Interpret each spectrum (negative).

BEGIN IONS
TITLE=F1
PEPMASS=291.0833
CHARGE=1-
88.041 18 C3H6NO2-
91.976 20
93.946 9
143.085 9
157.100 35 C7H13N2O2-
159.115 62 C7H15N2O2-
201.089 26 C8H13N2O4- (C2H2O4 lost)
247.092 17 C9H15N2O6- (CO2 lost)
273.073 59 C10H13N2O7- (H2O lost)
291.085 100 precursor
END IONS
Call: Formula C10H16N2O8, ion [M-H]-. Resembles EDTA (O=C(O)CN(CCN(CC(=O)O)CC(=O)O)CC(=O)O) but not peak for peak; possibly an isomer. Class: Organic acids and derivatives / Carboxylic acids and derivatives. RT = 136 s Collision energy 27.5.

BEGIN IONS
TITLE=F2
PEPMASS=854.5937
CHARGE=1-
91.973 6
91.979 5
259.243 9 C19H31-
279.233 6 C18H31O2-
283.265 51 C18H35O2-
283.294 5
303.233 100 C20H31O2-
508.337 6
791.330 4
794.572 3
END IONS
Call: Fragments are those of a phosphatidylcholine. Mass fits PC 18:0_20:4, C46H84NO8P, as [M+HCOO]-. Chain lengths come from the fragments; sn-positions and double-bond positions are open. RT = 700 s Collision energy 27.5.

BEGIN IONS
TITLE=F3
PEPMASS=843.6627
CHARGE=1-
78.959 12 O3P-
87.075 5
91.972 4
91.978 5
168.044 51 C4H11NO4P-
243.091 2
737.095 2
764.236 2
783.638 100 C45H88N2O6P- (C2H4O2 lost)
END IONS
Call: Fragments are those of a sphingomyelin. Mass fits SM 41:2;O2, C46H91N2O6P, as [M+HCOO]-. RT = 877 s Collision energy 27.5.

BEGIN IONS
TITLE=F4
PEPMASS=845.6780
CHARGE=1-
91.977 54
168.043 59 C4H11NO4P-
349.855 14
501.774 14
785.653 100 C45H90N2O6P- (C2H4O2 lost)
END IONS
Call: Fragments are those of a sphingomyelin. Mass fits SM 41:1;O2, C46H93N2O6P, as [M+HCOO]-. RT = 996 s Collision energy 27.5.

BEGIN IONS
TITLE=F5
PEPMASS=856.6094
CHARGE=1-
91.973 17
91.980 7
153.065 3
225.225 3
283.264 37 C18H35O2-
305.249 100 C20H33O2-
508.341 6 C25H51NO7P-
796.590 6 C45H83NO8P- (C2H4O2 lost)
END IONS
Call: Lipid: PC 18:0_20:3 (C46H86NO8P, [M+HCOO]-). Chain lengths come from the fragments; sn-positions and double-bond positions are open. RT = 743 s Collision energy 27.5.

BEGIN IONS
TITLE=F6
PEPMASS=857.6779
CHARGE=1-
78.960 12 O3P-
91.977 46
115.029 10
157.840 11
168.044 49 C4H11NO4P-
488.813 11
498.495 11
797.658 100 C46H90N2O6P- (C2H4O2 lost)
END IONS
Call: Fragments are those of a sphingomyelin. Mass fits SM 42:2;O2, C47H93N2O6P, as [M+HCOO]-. Only the total of carbons and double bonds is known. RT = 968 s Collision energy 27.5.

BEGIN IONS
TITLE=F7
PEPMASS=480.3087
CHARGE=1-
224.070 9 C7H15NO5P-
255.233 100 C16H31O2-
283.255 2
480.309 7 precursor
END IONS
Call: Ion formula C23H47NO7P-; adduct and structure open. Likely class: Glycerophospholipids. Confidence 1.00. RT = 203 s Collision energy 27.5.

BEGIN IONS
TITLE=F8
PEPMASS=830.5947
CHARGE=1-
91.976 4
168.044 3
279.233 100 C18H31O2-
281.250 3
283.264 31 C18H35O2-
508.343 3
770.571 4 C43H81NO8P- (C2H4O2 lost)
END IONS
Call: PC 18:0_18:2, C44H84NO8P, [M+HCOO]-; phosphatidylcholine by its class-specific fragments. Chain lengths come from the fragments; sn-positions and double-bond positions are open. RT = 724 s Collision energy 27.5.

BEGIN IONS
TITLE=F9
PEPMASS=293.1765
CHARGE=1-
53.948 17
66.887 16
91.973 28
148.021 18
176.228 17
193.161 30 C13H21O-
221.155 100 C14H21O2- (C3H4O2 lost)
236.106 97
293.179 78 precursor
END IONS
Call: Likely formula C17H26O4 ([M-H]-, ion C17H25O4-). Confidence 0.94. RT = 865 s Collision energy 27.5.
Structure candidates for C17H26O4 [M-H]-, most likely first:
  0.09 CC(C)(C)C1=CC(O)(CCC(=O)O)C=C(C(C)(C)C)C1=O
  0.03 CCOC(=O)C1=CC(O)(C(C)(C)C)C(=O)C(C(C)(C)C)=C1
  0.88 not listed

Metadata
Source: Mus musculus
Mass spectrometer: Thermo Q Exactive Orbitrap
Study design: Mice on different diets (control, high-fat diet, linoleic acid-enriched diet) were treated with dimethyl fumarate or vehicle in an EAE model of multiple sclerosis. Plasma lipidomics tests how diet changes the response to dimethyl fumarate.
Treatment: dimethyl fumarate
Medium: control diet
Material: blood plasma
Sample: diet: ctrl
Project: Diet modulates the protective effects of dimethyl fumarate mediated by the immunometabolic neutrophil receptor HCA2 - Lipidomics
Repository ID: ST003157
